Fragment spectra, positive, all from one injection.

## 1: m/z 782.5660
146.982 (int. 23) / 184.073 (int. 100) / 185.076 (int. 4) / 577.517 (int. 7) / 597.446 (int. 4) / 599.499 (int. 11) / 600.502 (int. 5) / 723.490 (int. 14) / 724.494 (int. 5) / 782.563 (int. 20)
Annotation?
Ion formula C42H82NNaO8P+; adduct and structure open. Class: Glycerophospholipids. (p = 0.97). RT = 8.7 min.
Annotated peaks: 146.982 C2H5NaO4P+; 782.563 C42H82NNaO8P+ precursor

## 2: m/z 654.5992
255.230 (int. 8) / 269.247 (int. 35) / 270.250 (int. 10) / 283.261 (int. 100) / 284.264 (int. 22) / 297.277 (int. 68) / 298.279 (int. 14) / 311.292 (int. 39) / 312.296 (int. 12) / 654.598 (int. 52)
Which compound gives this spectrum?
No annotation. RT = 9.3 min

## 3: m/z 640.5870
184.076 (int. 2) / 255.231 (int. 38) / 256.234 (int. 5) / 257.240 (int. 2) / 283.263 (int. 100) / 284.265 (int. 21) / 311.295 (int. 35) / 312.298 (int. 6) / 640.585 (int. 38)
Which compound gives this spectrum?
Best ion formula, uncertain: C39H78NO5+. RT = 8.8 min.
Annotated peaks: 283.263 C18H35O2+; 311.295 C20H39O2+; 640.585 C39H78NO5+ precursor

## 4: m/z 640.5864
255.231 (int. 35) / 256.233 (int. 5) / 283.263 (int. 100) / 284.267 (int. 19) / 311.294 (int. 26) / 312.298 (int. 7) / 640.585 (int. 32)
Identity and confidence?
Best ion formula, uncertain: C39H78NO5+. RT = 8.3 min.
Annotated peaks: 283.263 C18H35O2+; 311.294 C20H39O2+; 640.585 C39H78NO5+ precursor

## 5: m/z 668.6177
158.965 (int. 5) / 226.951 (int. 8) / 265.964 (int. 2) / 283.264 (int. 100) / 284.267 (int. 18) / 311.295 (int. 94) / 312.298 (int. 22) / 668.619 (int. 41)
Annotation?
Best ion formula, uncertain: C41H82NO5+. RT = 12.0 min.
Annotated peaks: 283.264 C18H35O2+; 311.295 C20H39O2+; 668.619 C41H82NO5+ precursor

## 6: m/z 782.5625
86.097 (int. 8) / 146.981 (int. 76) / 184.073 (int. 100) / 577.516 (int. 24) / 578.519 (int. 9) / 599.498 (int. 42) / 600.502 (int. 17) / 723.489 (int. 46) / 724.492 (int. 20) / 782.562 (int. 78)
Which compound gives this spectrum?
Tentative: PC 34:1 (C42H82NO8P, [M+Na]+). Belongs to phosphatidylcholine. RT = 8.9 min.
Annotated peaks: 86.097 C5H12N+; 146.981 C2H5NaO4P+; 782.562 C42H82NNaO8P+ precursor

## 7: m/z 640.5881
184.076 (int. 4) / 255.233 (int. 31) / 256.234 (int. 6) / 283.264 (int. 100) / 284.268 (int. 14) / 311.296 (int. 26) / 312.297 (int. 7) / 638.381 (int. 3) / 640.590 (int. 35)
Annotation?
Best ion formula, uncertain: C39H78NO5+. RT = 7.7 min.
Annotated peaks: 255.233 C16H31O2+; 283.264 C18H35O2+; 311.296 C20H39O2+; 640.590 C39H78NO5+ precursor

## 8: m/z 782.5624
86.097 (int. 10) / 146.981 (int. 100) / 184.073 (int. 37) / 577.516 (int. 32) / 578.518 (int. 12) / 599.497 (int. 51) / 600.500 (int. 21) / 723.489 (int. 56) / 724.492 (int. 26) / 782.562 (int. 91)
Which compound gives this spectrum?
PC 34:1, C42H82NO8P, [M+Na]+ (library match). RT = 9.0 min.
Annotated peaks: 86.097 C5H12N+; 782.562 C42H82NNaO8P+ precursor

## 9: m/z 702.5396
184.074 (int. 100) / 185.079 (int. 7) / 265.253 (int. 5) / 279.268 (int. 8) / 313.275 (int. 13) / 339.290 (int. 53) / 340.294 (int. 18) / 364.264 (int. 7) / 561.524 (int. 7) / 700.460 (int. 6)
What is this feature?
Ion formula C39H77NO7P+; adduct and structure open. Class: Glycerophospholipids. (p = 0.96). RT = 8.2 min.
Annotated peaks: 184.074 C5H15NO4P+; 265.253 C18H33O+; 279.268 C19H35O+; 313.275 C19H37O3+; 339.290 C21H39O3+; 561.524 C37H69O3+ (C2H8NO4P lost)

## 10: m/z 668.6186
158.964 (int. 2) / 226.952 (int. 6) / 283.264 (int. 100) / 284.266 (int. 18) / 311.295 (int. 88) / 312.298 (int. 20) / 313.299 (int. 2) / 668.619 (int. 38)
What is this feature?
Best ion formula, uncertain: C41H82NO5+. RT = 12.1 min.
Annotated peaks: 283.264 C18H35O2+; 311.295 C20H39O2+; 668.619 C41H82NO5+ precursor

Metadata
Organism or sample type: Mus musculus
MS platform: impact
Preparation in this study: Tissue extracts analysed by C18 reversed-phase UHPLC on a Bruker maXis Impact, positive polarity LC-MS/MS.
This injection: material: uterus; treatment: Trichomonas colonization; method: C18 RP-UHPLC positive maXis Impact
